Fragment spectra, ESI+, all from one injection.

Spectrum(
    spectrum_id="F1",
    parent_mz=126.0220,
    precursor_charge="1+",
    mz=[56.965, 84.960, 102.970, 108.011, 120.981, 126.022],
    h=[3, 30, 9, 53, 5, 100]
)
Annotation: C2H7NO3S, seen as [M+H]+; assigned to Taurine, NCCS(=O)(=O)O. Class: Organic sulfonic acids and derivatives. RT = 0.8 min.
Chance of each structure for C2H7NO3S [M+H]+: Taurine, NCCS(=O)(=O)O (0.97) | not listed (0.03)
Peak formulas, by exact mass: 126.022: precursor | 108.011: C2H6NO2S+ (H2O lost)

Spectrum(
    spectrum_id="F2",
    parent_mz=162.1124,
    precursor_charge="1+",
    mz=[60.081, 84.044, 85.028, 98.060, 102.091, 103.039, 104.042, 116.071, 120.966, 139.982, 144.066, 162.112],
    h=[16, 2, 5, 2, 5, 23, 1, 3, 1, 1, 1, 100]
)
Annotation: The ion is C7H16NO3+. RT = 0.8 min.
Peak formulas, by exact mass: 162.112: precursor | 116.071: C5H10NO2+ (C2H6O lost) | 103.039: C4H7O3+ (C3H9N lost) | 102.091: C5H12NO+ (C2H4O2 lost) | 98.060: C5H8NO+ (C2H8O2 lost) | 85.028: C4H5O2+ (C3H11NO lost) | 84.044: C4H6NO+ (C3H10O2 lost) | 60.081: C3H10N+

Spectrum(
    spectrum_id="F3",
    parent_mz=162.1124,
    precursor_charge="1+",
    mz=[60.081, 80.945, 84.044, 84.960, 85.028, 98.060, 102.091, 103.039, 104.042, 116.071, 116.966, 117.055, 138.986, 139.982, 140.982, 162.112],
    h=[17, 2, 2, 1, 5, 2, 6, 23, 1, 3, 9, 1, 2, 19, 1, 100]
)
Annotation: The ion is C7H16NO3+. RT = 1.0 min.
Peak formulas, by exact mass: 162.112: precursor | 117.055: C5H9O3+ (C2H7N lost) | 116.071: C5H10NO2+ (C2H6O lost) | 103.039: C4H7O3+ (C3H9N lost) | 102.091: C5H12NO+ (C2H4O2 lost) | 98.060: C5H8NO+ (C2H8O2 lost) | 85.028: C4H5O2+ (C3H11NO lost) | 84.044: C4H6NO+ (C3H10O2 lost) | 60.081: C3H10N+

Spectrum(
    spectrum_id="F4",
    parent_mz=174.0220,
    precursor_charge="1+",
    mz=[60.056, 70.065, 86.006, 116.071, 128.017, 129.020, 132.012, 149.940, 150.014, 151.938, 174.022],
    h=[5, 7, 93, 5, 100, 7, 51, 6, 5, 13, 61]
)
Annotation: C6H8NO3S+; most likely C6H7NO3S as [M+H]+. No structure assigned. RT = 1.0 min.
Chance of each structure for C6H7NO3S [M+H]+: CC(=O)C1=NC(C(=O)O)CS1 (in silico) (0.17) | 7-oxo-4-thia-1-azabicyclo[3.2.0]heptane-2-carboxylic acid, O=C(O)C1CSC2CC(=O)N21 (0.11) | 7-oxo-4-thia-1-azabicyclo[3.2.0]heptane-3-carboxylic acid, O=C(O)C1CN2C(=O)CC2S1 (0.04) | not listed (0.68)
Peak formulas, by exact mass: 174.022: precursor | 132.012: C4H6NO2S+ (C2H2O lost) | 128.017: C5H6NOS+ (CH2O2 lost) | 86.006: C3H4NS+ (C3H4O3 lost) | 70.065: C4H8N+

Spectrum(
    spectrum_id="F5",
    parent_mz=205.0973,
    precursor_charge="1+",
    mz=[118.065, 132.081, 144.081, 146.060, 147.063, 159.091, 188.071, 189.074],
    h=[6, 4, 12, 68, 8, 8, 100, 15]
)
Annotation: Putatively Tryptophan (C11H12N2O2, [M+H]+): C(=O)(O)C(N)Cc1c[nH]c2ccccc12 Alternative with the same formula: O=C(O)CNCc1c[nH]c2ccccc12. Compound class: Organoheterocyclic compounds > Indoles and derivatives. RT = 1.1 min.
Peak formulas, by exact mass: 188.071: C11H10NO2+ (NH3 lost) | 159.091: C10H11N2+ (CH2O2 lost) | 146.060: C9H8NO+ (C2H5NO lost) | 144.081: C10H10N+ (CH3NO2 lost) | 132.081: C9H10N+ (C2H3NO2 lost) | 118.065: C8H8N+ (C3H5NO2 lost)

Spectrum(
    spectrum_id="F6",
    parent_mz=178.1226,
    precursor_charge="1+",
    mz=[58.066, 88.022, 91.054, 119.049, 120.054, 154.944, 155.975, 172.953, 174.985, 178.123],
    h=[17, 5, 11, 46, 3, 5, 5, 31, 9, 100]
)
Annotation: The ion is C11H16NO+. Class: Benzene and substituted derivatives. RT = 1.1 min.
Chance of each structure for C11H16NO [M]+: (2-formylphenyl)methyl-trimethylazanium, C[N+](C)(C)Cc1ccccc1C=O (0.28) | (3-formylphenyl)methyl-trimethylazanium, C[N+](C)(C)Cc1cccc(C=O)c1 (0.22) | trimethyl(phenacyl)azanium, C[N+](C)(C)CC(=O)c1ccccc1 (0.10) | not listed (0.40)
Peak formulas, by exact mass: 178.123: precursor | 119.049: C8H7O+ (C3H9N lost) | 91.054: C7H7+ (C4H9NO lost) | 58.066: C3H8N+

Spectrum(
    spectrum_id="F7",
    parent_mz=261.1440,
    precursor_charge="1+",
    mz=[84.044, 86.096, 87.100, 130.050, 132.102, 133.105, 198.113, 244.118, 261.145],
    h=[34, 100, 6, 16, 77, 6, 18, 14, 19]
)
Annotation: Neutral formula C11H20N2O5 ([M+H]+); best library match gamma-Glutamylleucine, SMILES CC(C)CC(N=C(O)CCC(N)C(=O)O)C(=O)O. A positional isomer or stereoisomer could give the same spectrum. (Organic acids and derivatives / Carboxylic acids and derivatives). RT = 1.1 min.
Peak formulas, by exact mass: 261.145: precursor | 244.118: C11H18NO5+ (NH3 lost) | 198.113: C10H16NO3+ (CH5NO2 lost) | 132.102: C6H14NO2+ | 130.050: C5H8NO3+ | 86.096: C5H12N+ | 84.044: C4H6NO+

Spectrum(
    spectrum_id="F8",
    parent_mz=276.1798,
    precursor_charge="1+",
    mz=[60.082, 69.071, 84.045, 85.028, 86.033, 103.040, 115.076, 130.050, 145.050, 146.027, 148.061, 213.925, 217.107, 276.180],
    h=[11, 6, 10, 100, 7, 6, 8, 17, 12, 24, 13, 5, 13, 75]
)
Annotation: Level 3: CAR 6:0;O | C13H25NO5 | [M+H]+. RT = 1.1 min.
Peak formulas, by exact mass: 276.180: precursor | 217.107: C10H17O5+ (C3H9N lost) | 148.061: C5H10NO4+ | 145.050: C6H9O4+ | 130.050: C5H8NO3+ | 115.076: C6H11O2+ | 103.040: C4H7O3+ | 85.028: C4H5O2+ | 84.045: C4H6NO+ | 69.071: C5H9+ | 60.082: C3H10N+

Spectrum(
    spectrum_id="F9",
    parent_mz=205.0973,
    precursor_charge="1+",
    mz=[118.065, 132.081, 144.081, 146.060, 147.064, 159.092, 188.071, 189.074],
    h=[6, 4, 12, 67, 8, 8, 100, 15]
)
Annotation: Level 2: Tryptophan | C11H12N2O2 | [M+H]+ | NC(Cc1c[nH]c2ccccc12)C(=O)O Alternative with the same formula: O=C(O)CNCc1c[nH]c2ccccc12. Belongs to Organoheterocyclic compounds / Indoles and derivatives. RT = 1.2 min.
Peak formulas, by exact mass: 188.071: C11H10NO2+ (NH3 lost) | 159.092: C10H11N2+ (CH2O2 lost) | 146.060: C9H8NO+ (C2H5NO lost) | 144.081: C10H10N+ (CH3NO2 lost) | 132.081: C9H10N+ (C2H3NO2 lost) | 118.065: C8H8N+ (C3H5NO2 lost)

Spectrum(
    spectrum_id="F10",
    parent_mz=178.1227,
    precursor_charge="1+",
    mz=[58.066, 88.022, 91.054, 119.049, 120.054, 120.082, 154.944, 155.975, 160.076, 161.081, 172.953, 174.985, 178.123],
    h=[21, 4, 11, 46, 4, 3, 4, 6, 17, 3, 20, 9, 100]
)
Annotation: The ion is C11H16NO+. Class: Benzene and substituted derivatives. RT = 1.3 min.
Chance of each structure for C11H16NO [M]+: (2-formylphenyl)methyl-trimethylazanium, C[N+](C)(C)Cc1ccccc1C=O (0.28) | (3-formylphenyl)methyl-trimethylazanium, C[N+](C)(C)Cc1cccc(C=O)c1 (0.22) | trimethyl(phenacyl)azanium, C[N+](C)(C)CC(=O)c1ccccc1 (0.10) | not listed (0.40)
Peak formulas, by exact mass: 178.123: precursor | 119.049: C8H7O+ (C3H9N lost) | 91.054: C7H7+ (C4H9NO lost) | 58.066: C3H8N+

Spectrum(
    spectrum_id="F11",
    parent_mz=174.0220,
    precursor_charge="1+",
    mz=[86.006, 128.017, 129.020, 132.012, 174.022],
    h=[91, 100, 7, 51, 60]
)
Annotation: C6H8NO3S+; most likely C6H7NO3S as [M+H]+. No structure assigned. RT = 1.3 min.
Chance of each structure for C6H7NO3S [M+H]+: CC(=O)C1=NC(C(=O)O)CS1 (in silico) (0.21) | 7-oxo-4-thia-1-azabicyclo[3.2.0]heptane-2-carboxylic acid, O=C(O)C1CSC2CC(=O)N21 (0.07) | not listed (0.72)
Peak formulas, by exact mass: 174.022: precursor | 132.012: C4H6NO2S+ (C2H2O lost) | 128.017: C5H6NOS+ (CH2O2 lost) | 86.006: C3H4NS+ (C3H4O3 lost)

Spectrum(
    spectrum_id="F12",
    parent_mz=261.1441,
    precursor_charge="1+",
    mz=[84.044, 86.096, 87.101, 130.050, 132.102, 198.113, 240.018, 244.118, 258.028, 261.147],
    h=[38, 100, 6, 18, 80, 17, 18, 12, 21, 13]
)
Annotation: C11H20N2O5, seen as [M+H]+. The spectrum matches gamma-Glutamylleucine, CC(C)CC(N=C(O)CCC(N)C(=O)O)C(=O)O (MSI level 2). Stereochemistry is not determined. (Organic acids and derivatives / Carboxylic acids and derivatives). RT = 1.3 min.
Peak formulas, by exact mass: 261.147: precursor | 244.118: C11H18NO5+ (NH3 lost) | 198.113: C10H16NO3+ (CH5NO2 lost) | 132.102: C6H14NO2+ | 130.050: C5H8NO3+ | 86.096: C5H12N+ | 84.044: C4H6NO+

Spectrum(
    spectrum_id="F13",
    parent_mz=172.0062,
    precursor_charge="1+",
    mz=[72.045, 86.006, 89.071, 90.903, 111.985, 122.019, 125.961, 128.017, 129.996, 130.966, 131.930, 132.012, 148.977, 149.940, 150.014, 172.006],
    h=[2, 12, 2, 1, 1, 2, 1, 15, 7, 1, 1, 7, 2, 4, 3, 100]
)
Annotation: C6H6NO3S+; most likely C6H5NO3S as [M+H]+. No structure assigned. RT = 1.4 min.
Chance of each structure for C6H5NO3S [M+H]+: 2-acetyl-1,3-thiazole-5-carboxylic acid, CC(=O)c1ncc(C(=O)O)s1 (0.30) | not listed (0.70)
Peak formulas, by exact mass: 172.006: precursor | 129.996: C4H4NO2S+ (C2H2O lost) | 128.017: C5H6NOS+ (CO2 lost) | 111.985: C4H2NOS+ (C2H4O2 lost) | 86.006: C3H4NS+ (C3H2O3 lost) | 72.045: C3H6NO+ (C3O2S lost)

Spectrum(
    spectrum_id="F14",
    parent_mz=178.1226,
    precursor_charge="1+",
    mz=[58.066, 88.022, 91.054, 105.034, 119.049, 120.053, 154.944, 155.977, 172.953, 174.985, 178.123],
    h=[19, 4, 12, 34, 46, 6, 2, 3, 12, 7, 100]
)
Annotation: The ion is C11H16NO+. RT = 1.6 min.
Chance of each structure: trimethyl(phenacyl)azanium, C[N+](C)(C)CC(=O)c1ccccc1 as [M]+ (0.30) | Rebemide, CCN(CC)C(=O)c1ccccc1 as [M+H]+ (0.12) | not listed (0.58)
Peak formulas, by exact mass: 178.123: precursor | 119.049: C8H7O+ (C3H9N lost) | 105.034: C7H5O+ (C4H11N lost) | 91.054: C7H7+ (C4H9NO lost) | 58.066: C3H8N+

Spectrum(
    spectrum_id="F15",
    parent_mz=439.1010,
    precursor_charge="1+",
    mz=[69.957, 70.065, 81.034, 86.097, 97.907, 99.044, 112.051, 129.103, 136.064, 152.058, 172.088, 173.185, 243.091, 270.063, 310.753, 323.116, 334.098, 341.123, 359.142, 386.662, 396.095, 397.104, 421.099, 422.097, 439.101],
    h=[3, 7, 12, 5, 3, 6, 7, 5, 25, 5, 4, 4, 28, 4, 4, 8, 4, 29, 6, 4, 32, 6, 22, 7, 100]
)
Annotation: The ion is C17H20N4O8P+. Class: Pteridines and derivatives. RT = 1.6 min.
Peak formulas, by exact mass: 439.101: precursor | 422.097: C17H19N4O7P+• | 397.104: C16H20N3O7P+• | 396.095: C16H19N3O7P+ (HNCO lost) | 341.123: C17H17N4O4+ (H3PO4 lost) | 323.116: C15H20N2O4P+ | 270.063: C10H13N3O4P+ | 99.044: C5H7O2+ | 86.097: C5H12N+ | 81.034: C5H5O+ | 70.065: C4H8N+

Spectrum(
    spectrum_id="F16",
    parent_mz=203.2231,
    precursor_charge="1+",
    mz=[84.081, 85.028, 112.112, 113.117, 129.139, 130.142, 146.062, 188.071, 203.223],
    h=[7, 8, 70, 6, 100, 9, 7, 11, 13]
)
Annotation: C10H26N4, seen as [M+H]+. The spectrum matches Spermine, NCCCNCCCCNCCCN (MSI level 2). (Organonitrogen compounds). RT = 1.8 min.
Peak formulas, by exact mass: 203.223: precursor | 129.139: C7H17N2+ (*CCCCNCCCN) | 84.081: C5H10N+

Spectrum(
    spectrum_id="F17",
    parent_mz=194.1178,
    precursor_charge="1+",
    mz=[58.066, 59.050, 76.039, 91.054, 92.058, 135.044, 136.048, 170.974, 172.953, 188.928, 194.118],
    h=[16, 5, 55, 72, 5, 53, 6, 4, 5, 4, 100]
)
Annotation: The ion is C11H16NO2+. RT = 1.9 min.
Peak formulas, by exact mass: 194.118: precursor | 135.044: C8H7O2+ (C3H9N lost) | 91.054: C7H7+ | 76.039: C2H6NO2+ | 59.050: C3H7O+ | 58.066: C3H8N+

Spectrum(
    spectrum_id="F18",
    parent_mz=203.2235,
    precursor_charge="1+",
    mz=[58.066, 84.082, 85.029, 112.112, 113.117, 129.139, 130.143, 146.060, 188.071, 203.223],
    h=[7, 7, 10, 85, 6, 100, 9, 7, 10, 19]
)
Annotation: C10H26N4, seen as [M+H]+. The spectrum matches Spermine, NCCCNCCCCNCCCN (MSI level 2). Class: Organonitrogen compounds. RT = 2.0 min.
Peak formulas, by exact mass: 203.223: precursor | 129.139: C7H17N2+ (*CCCCNCCCN) | 84.082: C5H10N+ | 58.066: C3H8N+

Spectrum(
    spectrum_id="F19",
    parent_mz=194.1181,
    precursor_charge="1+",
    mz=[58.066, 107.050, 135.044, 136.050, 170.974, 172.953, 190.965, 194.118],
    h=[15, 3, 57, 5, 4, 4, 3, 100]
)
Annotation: The ion is C11H16NO2+. RT = 2.0 min.
Chance of each structure for C11H16NO2 [M]+: (4-carboxyphenyl)methyl-trimethylazanium, C[N+](C)(C)Cc1ccc(C(=O)O)cc1 (0.15) | C[N+](C)(C)CC(=O)c1ccc(O)cc1 (in silico) (0.07) | not listed (0.78)
Peak formulas, by exact mass: 194.118: precursor | 135.044: C8H7O2+ (C3H9N lost) | 58.066: C3H8N+

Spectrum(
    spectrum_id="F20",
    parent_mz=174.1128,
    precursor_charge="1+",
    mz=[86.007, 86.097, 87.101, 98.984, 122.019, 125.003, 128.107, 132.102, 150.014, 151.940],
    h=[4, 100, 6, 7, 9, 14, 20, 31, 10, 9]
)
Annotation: C8H16NO3+; most likely C8H15NO3 as [M+H]+. No structure assigned. Class: Carboxylic acids and derivatives. RT = 2.1 min.
Chance of each structure for C8H15NO3 [M+H]+: N-acetyl-l-leucine, CC(=O)NC(CC(C)C)C(=O)O (0.19) | N-Acetyl-allo-isoleucine, CCC(C)C(NC(C)=O)C(=O)O (0.12) | N-acetyl-d-norleucine, CCCCC(NC(C)=O)C(=O)O (0.10) | not listed (0.59)
Peak formulas, by exact mass: 132.102: C6H14NO2+ (C2H2O lost) | 128.107: C7H14NO+ (CH2O2 lost) | 86.097: C5H12N+ (C3H4O3 lost)

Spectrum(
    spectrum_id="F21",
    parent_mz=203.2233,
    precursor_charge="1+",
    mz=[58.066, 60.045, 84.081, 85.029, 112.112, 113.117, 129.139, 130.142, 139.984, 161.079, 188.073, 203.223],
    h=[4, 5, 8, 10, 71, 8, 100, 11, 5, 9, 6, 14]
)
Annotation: C10H26N4, seen as [M+H]+; assigned to Spermine, NCCCNCCCCNCCCN. Class: Organonitrogen compounds. RT = 2.1 min.
Chance of each structure for C10H26N4 [M+H]+: Spermine, NCCCNCCCCNCCCN (0.90) | not listed (0.10)
Peak formulas, by exact mass: 203.223: precursor | 129.139: C7H17N2+ (*CCCCNCCCN) | 84.081: C5H10N+ | 58.066: C3H8N+

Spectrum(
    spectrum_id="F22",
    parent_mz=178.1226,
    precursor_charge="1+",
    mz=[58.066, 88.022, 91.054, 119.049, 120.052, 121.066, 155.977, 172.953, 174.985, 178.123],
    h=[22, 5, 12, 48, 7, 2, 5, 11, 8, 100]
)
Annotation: The ion is C11H16NO+. RT = 2.2 min.
Chance of each structure for C11H16NO [M]+: (3-formylphenyl)methyl-trimethylazanium, C[N+](C)(C)Cc1cccc(C=O)c1 (0.28) | (2-formylphenyl)methyl-trimethylazanium, C[N+](C)(C)Cc1ccccc1C=O (0.27) | trimethyl(phenacyl)azanium, C[N+](C)(C)CC(=O)c1ccccc1 (0.16) | (4-formylphenyl)methyl-trimethylazanium, C[N+](C)(C)Cc1ccc(C=O)cc1 (0.04) | not listed (0.25)
Peak formulas, by exact mass: 178.123: precursor | 121.066: C8H9O+ (C3H7N lost) | 119.049: C8H7O+ (C3H9N lost) | 91.054: C7H7+ (C4H9NO lost) | 58.066: C3H8N+

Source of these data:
Organism: Mus musculus
Acquired on: Q-Exactive
Study design: Lung tissue from male LDLR knockout mice on a high-fat diet was extracted for small molecules. Mice were exposed to intermittent hypoxia/hypercapnia (IHH) in a chamber or kept in air on the counter, for 4, 6 or 8 weeks.
Preparation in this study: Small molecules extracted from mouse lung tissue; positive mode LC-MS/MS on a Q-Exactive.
Method: positive mode LC-MS/MS, Q-Exactive
Time: 4 weeks
Setting: On counter
Treatment: air control
Medium: high-fat diet
Material: lung tissue
Latitude and longitude as deposited: 32.84 N, 117.26 W
Genotype: LDLR knockout
Study: Mouse Lung Tissue Extract
